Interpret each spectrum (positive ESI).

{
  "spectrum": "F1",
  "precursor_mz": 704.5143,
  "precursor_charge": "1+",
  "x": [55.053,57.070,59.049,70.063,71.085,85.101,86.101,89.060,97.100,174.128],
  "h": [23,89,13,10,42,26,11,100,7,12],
  "annotation": ["C4H7+","C4H9+","C3H7O+","","C5H11+","C6H13+","","C4H9O2+","C7H13+","C12H16N+"]
}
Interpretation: C34H74NO13+; most likely C34H70O13 as [M+NH4]+. No structure assigned. Likely class: Organooxygen compounds. (p = 0.93). Elutes at 2.2 min.
Possible structures for C34H70O13 [M+NH4]+ (probability): CCCCCCCCCCOCCOCCOCCOCCOCCOCCOCCOCCOCCOCCOCCOCCO, p=45% | something else, p=55%

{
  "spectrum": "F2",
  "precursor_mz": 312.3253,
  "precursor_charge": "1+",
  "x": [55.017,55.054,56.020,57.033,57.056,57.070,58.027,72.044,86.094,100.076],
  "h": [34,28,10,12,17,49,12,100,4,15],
  "annotation": ["C3H3O+","C4H7+","","C3H5O+","","C4H9+","C2H4NO+","C3H6NO+","","C5H10NO+"]
}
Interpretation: C20H42NO+; most likely C20H41NO as [M+H]+. No structure assigned. Likely class: Fatty Acyls. (p = 0.97). Elutes at 3.4 min.
Possible structures for C20H41NO [M+H]+ (probability): N,N-dimethyloctadecanamide, CCCCCCCCCCCCCCCCCC(=O)N(C)C, p=43% | something else, p=57%

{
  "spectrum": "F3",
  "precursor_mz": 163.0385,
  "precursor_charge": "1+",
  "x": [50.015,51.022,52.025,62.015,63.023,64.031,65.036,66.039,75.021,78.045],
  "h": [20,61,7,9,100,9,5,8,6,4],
  "annotation": ["","C4H3+","","","C5H3+","","","","",""]
}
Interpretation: Tentative composition C9H7O3+. (p = 0.83). Elutes at 1.8 min.

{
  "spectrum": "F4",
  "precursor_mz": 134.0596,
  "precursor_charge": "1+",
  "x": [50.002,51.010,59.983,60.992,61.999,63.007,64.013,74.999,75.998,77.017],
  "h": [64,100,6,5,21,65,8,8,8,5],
  "annotation": ["C3N+","","","","","","","","",""]
}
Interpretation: Composition C8H8NO+; not identified further. (p = 0.96). Elutes at 1.5 min.
Possible structures (probability): Acetaminophen, CC(=O)Nc1ccc(O)cc1 as [M+H-H2O]+, p=20% | 2-Methylbenzoxazole, Cc1nc2ccccc2o1 as [M+H]+, p=4% | something else, p=76%

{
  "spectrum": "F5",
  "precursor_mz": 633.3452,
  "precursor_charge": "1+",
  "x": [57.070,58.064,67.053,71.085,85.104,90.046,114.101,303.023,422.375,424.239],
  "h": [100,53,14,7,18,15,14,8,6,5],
  "annotation": ["C4H9+","","","C5H11+","","","","","",""]
}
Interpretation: C40H51NaO3P+; most likely C40H51O3P as [M+Na]+. No structure assigned. Likely class: Benzene and substituted derivatives. Another ion of the same compound would help confirm this. (p = 0.91). Elutes at 3.3 min.

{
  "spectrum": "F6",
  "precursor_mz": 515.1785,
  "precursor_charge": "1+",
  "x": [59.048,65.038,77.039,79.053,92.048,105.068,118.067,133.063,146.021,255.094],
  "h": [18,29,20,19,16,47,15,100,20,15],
  "annotation": ["C3H7O+","","","C6H7+","C6H6N+","C8H9+","C5H9FNO+","C9H9O+","C6H3F3N+",""]
}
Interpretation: The ion is best explained as C20H30F3N2O10+. Elutes at 1.6 min.

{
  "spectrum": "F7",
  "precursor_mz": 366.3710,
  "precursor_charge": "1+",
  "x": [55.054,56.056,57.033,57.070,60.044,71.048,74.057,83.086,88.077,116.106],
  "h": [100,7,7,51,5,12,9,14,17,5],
  "annotation": ["C4H7+","","C3H5O+","C4H9+","C2H6NO+","C4H7O+","","C6H11+","C4H10NO+","C6H14NO+"]
}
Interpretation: Level 4: C24H47NO | [M+H]+. Elutes at 3.3 min.

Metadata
Species: Antarctic bacteria
MS platform: Agilent QTOF
Preparation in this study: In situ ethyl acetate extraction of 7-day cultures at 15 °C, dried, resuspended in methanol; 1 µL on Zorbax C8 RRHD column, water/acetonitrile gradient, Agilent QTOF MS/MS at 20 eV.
This injection: medium: YES; treatment: lipopolysaccharide (LPS)
Project: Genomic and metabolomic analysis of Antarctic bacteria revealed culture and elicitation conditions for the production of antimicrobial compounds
Tags: Metabolome, Antarctic, Bacteria
Repository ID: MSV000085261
